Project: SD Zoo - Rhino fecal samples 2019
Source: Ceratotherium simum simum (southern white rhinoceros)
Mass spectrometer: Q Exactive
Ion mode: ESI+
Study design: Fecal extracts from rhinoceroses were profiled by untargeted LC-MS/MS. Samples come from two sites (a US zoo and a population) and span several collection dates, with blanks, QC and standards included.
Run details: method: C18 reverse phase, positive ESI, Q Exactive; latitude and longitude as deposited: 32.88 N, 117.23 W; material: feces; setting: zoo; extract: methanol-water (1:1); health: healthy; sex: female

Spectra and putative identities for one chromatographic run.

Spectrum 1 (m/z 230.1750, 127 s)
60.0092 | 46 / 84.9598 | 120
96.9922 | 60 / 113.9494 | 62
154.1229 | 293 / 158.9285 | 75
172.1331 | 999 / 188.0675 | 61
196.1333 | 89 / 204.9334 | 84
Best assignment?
C12H24NO3+; most likely C12H23NO3 as [M+H]+. No structure assigned. (p = 0.95).
Fragment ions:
154.1229: C9H16NO+ loss of C3H8O2
172.1331: C9H18NO2+ loss of C3H6O
196.1333: C11H18NO2+ loss of CH6O

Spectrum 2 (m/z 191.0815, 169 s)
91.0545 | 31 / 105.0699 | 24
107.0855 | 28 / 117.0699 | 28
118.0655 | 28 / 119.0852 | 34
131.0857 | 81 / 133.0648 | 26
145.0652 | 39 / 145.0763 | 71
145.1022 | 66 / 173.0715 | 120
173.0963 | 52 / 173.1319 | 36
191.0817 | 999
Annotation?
C10H11N2O2+; most likely C10H10N2O2 as [M+H]+. No structure assigned. (p = 0.72).
Fragment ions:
91.0545: C7H7+
105.0699: C8H9+ loss of C2H2N2O2
107.0855: C8H11+ loss of C2N2O2
117.0699: C9H9+ loss of CH2N2O2
118.0655: C8H8N+ loss of C2H3NO2
119.0852: C9H11+ loss of CN2O2
133.0648: C9H9O+ loss of CH2N2O
145.0763: C9H9N2+ loss of CH2O2
173.0715: C10H9N2O+ loss of H2O
191.0817: C10H11N2O2+ (precursor)

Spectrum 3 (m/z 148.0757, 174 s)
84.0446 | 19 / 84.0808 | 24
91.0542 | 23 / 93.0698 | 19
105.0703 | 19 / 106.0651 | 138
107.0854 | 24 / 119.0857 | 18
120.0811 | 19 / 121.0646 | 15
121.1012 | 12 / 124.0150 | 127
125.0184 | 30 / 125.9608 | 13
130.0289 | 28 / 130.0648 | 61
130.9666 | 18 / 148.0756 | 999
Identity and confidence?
Composition C9H10NO+; not identified further. (p = 0.98).
Ranked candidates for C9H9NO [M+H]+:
O=C1CCc2ccccc2N1 (13%)
2,3-dihydro-1H-quinolin-4-one, O=C1CCNc2ccccc21 (4%)
Indole-3-carbinol, OCc1c[nH]c2ccccc12 (4%)
something else (79%)
Fragment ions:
84.0446: C4H6NO+ loss of C5H4
91.0542: C7H7+ loss of C2H3NO
93.0698: C7H9+ loss of C2HNO
105.0703: C8H9+ loss of HNCO
106.0651: C7H8N+ loss of C2H2O
120.0811: C8H10N+ loss of CO
121.0646: C8H9O+ loss of HCN
130.0648: C9H8N+ loss of H2O
148.0756: C9H10NO+ (precursor)

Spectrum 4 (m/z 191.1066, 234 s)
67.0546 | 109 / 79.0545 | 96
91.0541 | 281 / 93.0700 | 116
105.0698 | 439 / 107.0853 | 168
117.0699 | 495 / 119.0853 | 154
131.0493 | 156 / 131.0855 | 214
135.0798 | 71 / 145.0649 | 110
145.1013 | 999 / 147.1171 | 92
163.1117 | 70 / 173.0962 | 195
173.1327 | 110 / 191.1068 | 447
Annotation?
C12H14O2, [M+H]+: CCC=Cc1oc(O)c2c1CCC=C2 or an isomer (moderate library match). Alternative with the same formula: Butylphthalide (CCCCC1OC(=O)c2ccccc21).
Fragment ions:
67.0546: C5H7+
79.0545: C6H7+
91.0541: C7H7+
93.0700: C7H9+ loss of C5H6O2
105.0698: C8H9+ loss of C4H6O2
107.0853: C8H11+ loss of C4H4O2
117.0699: C9H9+ loss of C3H6O2
119.0853: C9H11+ loss of C3H4O2
131.0493: C9H7O+ loss of C3H8O
131.0855: C10H11+ loss of C2H4O2
145.0649: C10H9O+ loss of C2H6O
145.1013: C11H13+ loss of CH2O2
163.1117: C11H15O+ loss of CO
173.0962: C12H13O+ loss of H2O
191.1068: C12H15O2+ (precursor)

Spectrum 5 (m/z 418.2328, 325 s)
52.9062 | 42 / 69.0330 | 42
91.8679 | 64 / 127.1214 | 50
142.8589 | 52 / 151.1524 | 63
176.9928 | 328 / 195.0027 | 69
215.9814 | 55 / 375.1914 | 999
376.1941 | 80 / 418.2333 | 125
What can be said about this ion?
Composition C18H38NNaO6P+; not identified further. (p = 0.95).
Fragment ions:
69.0330: C4H5O+
176.9928: C3H7NaO5P+
195.0027: C3H9NaO6P+
375.1914: C16H33NaO6P+ loss of C2H5N
418.2333: C18H38NNaO6P+ (precursor)
